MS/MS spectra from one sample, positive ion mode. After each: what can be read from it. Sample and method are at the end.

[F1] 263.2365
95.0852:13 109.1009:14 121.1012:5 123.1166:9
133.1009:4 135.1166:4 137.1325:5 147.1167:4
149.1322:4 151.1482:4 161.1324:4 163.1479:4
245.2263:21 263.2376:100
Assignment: The ion is C18H31O+. Likely class: Fatty Acyls. Confidence 1.00. Eluted at 33.2 min.

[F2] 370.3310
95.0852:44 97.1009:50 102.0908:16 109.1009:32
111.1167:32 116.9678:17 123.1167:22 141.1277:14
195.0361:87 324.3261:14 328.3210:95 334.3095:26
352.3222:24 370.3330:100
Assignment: Ion C22H44NO3+, likely [M+H]+ of C22H43NO3; structure open. Confidence 0.90. Eluted at 33.3 min.
Ranked candidates for C22H43NO3 [M+H]+: 2-acetamidoicosanoic acid, CCCCCCCCCCCCCCCCCCC(NC(C)=O)C(=O)O, p=0.19; something else, p=0.81

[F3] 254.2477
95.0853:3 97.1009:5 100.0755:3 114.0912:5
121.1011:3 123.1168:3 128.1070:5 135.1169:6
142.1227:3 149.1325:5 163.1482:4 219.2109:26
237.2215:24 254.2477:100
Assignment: Ion C16H32NO+, likely [M+H]+ of C16H31NO; structure open. Likely class: Fatty Acyls. Confidence 0.91. Eluted at 33.8 min.

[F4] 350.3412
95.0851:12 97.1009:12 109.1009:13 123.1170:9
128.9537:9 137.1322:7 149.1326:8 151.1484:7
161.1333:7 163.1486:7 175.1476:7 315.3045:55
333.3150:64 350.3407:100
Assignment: Main product ions: 333.3150 C23H41O+, 315.3045 C23H39+. The ion is C23H44NO+. Confidence 0.99. Eluted at 34.1 min.

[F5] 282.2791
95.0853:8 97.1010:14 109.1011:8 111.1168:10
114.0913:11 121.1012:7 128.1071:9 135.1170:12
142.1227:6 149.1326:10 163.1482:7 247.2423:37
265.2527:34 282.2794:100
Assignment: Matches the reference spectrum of FA 18:1 amide: C18H35NO, ion [M+H]+. Compound class: fatty acid amide. Eluted at 34.2 min.

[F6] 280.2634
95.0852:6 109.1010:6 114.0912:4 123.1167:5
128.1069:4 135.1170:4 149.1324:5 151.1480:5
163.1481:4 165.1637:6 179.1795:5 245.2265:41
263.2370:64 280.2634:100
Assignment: Peaks explained: 263.2370 C18H31O+, 245.2265 C18H29+. The ion is C18H34NO+. Likely class: Fatty Acyls. Confidence 1.00. Eluted at 34.2 min.

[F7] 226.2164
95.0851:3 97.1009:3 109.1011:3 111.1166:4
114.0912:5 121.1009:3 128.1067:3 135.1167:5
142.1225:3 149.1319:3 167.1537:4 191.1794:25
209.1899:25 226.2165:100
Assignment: Main product ions: 209.1899 C14H25O+, 191.1794 C14H23+. The ion is C14H28NO+. Likely class: Fatty Acyls. Confidence 0.92. Eluted at 34.4 min.

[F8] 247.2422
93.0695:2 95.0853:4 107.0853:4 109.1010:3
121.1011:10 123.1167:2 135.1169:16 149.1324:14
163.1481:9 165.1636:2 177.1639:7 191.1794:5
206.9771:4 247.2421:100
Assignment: The ion is C18H31+. Confidence 1.00. Eluted at 34.6 min.

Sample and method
Organism: Homo sapiens
MS platform: LTQ Orbitrap Velos
This injection: method: lipidomics, positive mode; time: 7 hours; treatment: MERS-CoV delta35 mutant infection; material: Calu-3 2B4 cells
Project: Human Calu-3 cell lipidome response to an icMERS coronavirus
